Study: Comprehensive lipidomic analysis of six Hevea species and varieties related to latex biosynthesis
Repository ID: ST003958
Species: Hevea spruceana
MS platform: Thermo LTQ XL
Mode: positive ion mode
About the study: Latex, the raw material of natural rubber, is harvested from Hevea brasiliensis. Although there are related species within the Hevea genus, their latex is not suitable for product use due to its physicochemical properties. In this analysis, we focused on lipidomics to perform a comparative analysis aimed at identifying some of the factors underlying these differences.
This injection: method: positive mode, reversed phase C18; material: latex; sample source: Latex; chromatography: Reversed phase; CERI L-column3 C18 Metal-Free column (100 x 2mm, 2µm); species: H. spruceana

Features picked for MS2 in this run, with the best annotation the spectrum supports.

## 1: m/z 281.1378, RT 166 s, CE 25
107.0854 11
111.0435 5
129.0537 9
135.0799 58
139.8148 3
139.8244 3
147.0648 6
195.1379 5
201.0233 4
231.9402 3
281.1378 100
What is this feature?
Ion formula C15H21O5+; adduct and structure open.
Chance of each structure for C15H22O6 [M+H-H2O]+: 10% Cc1ccc(C2OC(CO)C(O)C(C(O)CO)O2)cc1C | 5% Cc1ccc(C2OCC(O)C(C(O)C(O)CO)O2)cc1C | 85% other
Peak assignments: 281.1378 = C15H21O5+ precursor | 195.1379 = C12H19O2+ | 147.0648 = C6H11O4+ | 135.0799 = C9H11O+ | 129.0537 = C6H9O3+ | 111.0435 = C6H7O2+ | 107.0854 = C8H11+

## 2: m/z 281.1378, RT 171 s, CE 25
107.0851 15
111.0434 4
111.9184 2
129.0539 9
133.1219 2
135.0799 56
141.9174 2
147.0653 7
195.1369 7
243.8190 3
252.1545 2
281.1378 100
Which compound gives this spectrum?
Ion formula C15H21O5+; adduct and structure open.
Chance of each structure for C15H22O6 [M+H-H2O]+: 10% Cc1ccc(C2OC(CO)C(O)C(C(O)CO)O2)cc1C | 5% Cc1ccc(C2OCC(O)C(C(O)C(O)CO)O2)cc1C | 85% other
Peak assignments: 281.1378 = C15H21O5+ precursor | 195.1369 = C12H19O2+ | 147.0653 = C6H11O4+ | 135.0799 = C9H11O+ | 133.1219 = C7H17O2+ | 129.0539 = C6H9O3+ | 111.0434 = C6H7O2+ | 107.0851 = C8H11+

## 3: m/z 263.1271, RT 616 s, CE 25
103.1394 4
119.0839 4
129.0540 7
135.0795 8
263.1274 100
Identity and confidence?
Ion formula C15H19O4+; adduct and structure open.
Chance of each structure for C15H18O4 [M+H]+: 14% prop-2-enyl (E)-4-methyl-3,11-dioxoundec-4-en-9-ynoate, C=CCOC(=O)CC(=O)C(C)=CCCCC#CC=O | 86% other
Peak assignments: 263.1274 = C15H19O4+ precursor | 135.0795 = C9H11O+ | 129.0540 = C6H9O3+

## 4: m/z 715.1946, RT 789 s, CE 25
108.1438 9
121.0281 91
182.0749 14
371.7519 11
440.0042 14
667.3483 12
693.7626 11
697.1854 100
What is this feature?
Ion C31H37F2N2O13S+; neutral C31H36F2N2O13S, RDBE 14; structure open.
Peak assignments: 697.1854 = C31H35F2N2O12S+ | 440.0042 = C17H8F2NO11+

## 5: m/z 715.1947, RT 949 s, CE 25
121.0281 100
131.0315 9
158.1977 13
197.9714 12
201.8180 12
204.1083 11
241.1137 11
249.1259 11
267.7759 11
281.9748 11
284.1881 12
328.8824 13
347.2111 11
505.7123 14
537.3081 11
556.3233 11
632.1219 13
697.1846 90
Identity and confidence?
Formula only (level 4): C31H36F2N2O13S, [M+H]+.
Peak assignments: 697.1846 = C31H35F2N2O12S+ | 632.1219 = C26H28F2NO13S+ | 284.1881 = C15H25FN2O2+• | 281.9748 = C3H8NO12S+ | 241.1137 = C12H15F2N2O+ | 131.0315 = C6H8FS+

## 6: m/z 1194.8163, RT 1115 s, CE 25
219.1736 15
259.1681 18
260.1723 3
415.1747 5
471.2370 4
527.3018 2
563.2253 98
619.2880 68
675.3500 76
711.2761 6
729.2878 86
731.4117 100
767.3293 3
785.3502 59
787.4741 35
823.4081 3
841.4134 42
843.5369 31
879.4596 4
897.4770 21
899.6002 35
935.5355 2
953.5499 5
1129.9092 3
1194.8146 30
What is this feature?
C73H108O12, seen as [M+NH4]+; assigned to Antioxidant 1010, CC(C)(C)c1cc(CCC(=O)OCC(COC(=O)CCc2cc(C(C)(C)C)c(O)c(C(C)(C)C)c2)(COC(=O)CCc2cc(C(C)(C)C)c(O)c(C(C)(C)C)c2)COC(=O)CCc2cc(C(C)(C)C)c(O)c(C(C)(C)C)c2)cc(C(C)(C)C)c1O.
Peak assignments: 1194.8146 = C73H112NO12+ precursor | 899.6002 = C56H83O9+ | 843.5369 = C52H75O9+ | 841.4134 = C49H61O12+ | 787.4741 = C48H67O9+ | 785.3502 = C45H53O12+ | 731.4117 = C44H59O9+ | 729.2878 = C41H45O12+ | 675.3500 = C40H51O9+ | 259.1681 = C17H23O2+ | 219.1736 = C15H23O+ (*Cc1cc(C(C)(C)C)c(O)c(C(C)(C)C)c1)

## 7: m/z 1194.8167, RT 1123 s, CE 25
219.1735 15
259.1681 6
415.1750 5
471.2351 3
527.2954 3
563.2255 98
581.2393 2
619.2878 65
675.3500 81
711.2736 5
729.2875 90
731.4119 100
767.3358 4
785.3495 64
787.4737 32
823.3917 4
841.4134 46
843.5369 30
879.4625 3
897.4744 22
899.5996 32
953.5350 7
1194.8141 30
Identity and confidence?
C73H108O12, seen as [M+NH4]+; assigned to Antioxidant 1010, CC(C)(C)c1cc(CCC(=O)OCC(COC(=O)CCc2cc(C(C)(C)C)c(O)c(C(C)(C)C)c2)(COC(=O)CCc2cc(C(C)(C)C)c(O)c(C(C)(C)C)c2)COC(=O)CCc2cc(C(C)(C)C)c(O)c(C(C)(C)C)c2)cc(C(C)(C)C)c1O.
Peak assignments: 1194.8141 = C73H112NO12+ precursor | 953.5350 = C57H77O12+ | 899.5996 = C56H83O9+ | 897.4744 = C53H69O12+ | 843.5369 = C52H75O9+ | 841.4134 = C49H61O12+ | 787.4737 = C48H67O9+ | 785.3495 = C45H53O12+ | 731.4119 = C44H59O9+ | 729.2875 = C41H45O12+ | 675.3500 = C40H51O9+ | 259.1681 = C17H23O2+ | 219.1735 = C15H23O+ (*Cc1cc(C(C)(C)C)c(O)c(C(C)(C)C)c1)

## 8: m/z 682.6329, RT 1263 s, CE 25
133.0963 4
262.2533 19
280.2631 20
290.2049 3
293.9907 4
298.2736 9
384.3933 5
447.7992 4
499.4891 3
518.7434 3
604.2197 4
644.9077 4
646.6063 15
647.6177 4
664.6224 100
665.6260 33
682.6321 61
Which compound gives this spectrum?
C42H84NO5+; most likely C42H83NO5 as [M+H]+. No structure assigned. Class: Sphingolipids.
Peak assignments: 682.6321 = C42H84NO5+ precursor | 664.6224 = C42H82NO4+

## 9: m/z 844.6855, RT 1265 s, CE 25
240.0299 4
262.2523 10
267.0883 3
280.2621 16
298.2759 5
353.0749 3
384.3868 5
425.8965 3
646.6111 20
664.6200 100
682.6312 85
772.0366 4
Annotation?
C48H94NO10+; most likely C48H93NO10 as [M+H]+. No structure assigned.
Peak assignments: 682.6312 = C42H84NO5+ | 664.6200 = C42H82NO4+ | 646.6111 = C42H80NO3+ | 280.2621 = C18H34NO+ | 262.2523 = C18H32N+

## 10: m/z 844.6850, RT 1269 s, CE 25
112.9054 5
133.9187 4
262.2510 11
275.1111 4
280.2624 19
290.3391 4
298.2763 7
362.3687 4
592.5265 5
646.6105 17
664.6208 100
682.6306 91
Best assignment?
C48H94NO10+; most likely C48H93NO10 as [M+H]+. No structure assigned.
Peak assignments: 682.6306 = C42H84NO5+ | 664.6208 = C42H82NO4+ | 646.6105 = C42H80NO3+ | 592.5265 = C37H70NO4+ | 280.2624 = C18H34NO+ | 262.2510 = C18H32N+

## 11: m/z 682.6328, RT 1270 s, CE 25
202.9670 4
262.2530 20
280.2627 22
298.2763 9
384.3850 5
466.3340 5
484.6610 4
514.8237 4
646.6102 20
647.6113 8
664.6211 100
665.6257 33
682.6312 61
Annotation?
C42H84NO5+; most likely C42H83NO5 as [M+H]+. No structure assigned. Class: Sphingolipids.
Peak assignments: 682.6312 = C42H84NO5+ precursor | 664.6211 = C42H82NO4+ | 646.6102 = C42H80NO3+ | 280.2627 = C18H34NO+

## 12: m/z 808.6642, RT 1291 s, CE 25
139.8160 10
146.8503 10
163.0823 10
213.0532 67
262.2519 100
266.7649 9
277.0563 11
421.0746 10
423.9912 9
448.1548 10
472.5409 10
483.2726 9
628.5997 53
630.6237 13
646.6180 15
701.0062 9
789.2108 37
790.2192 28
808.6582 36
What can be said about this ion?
Unknown.
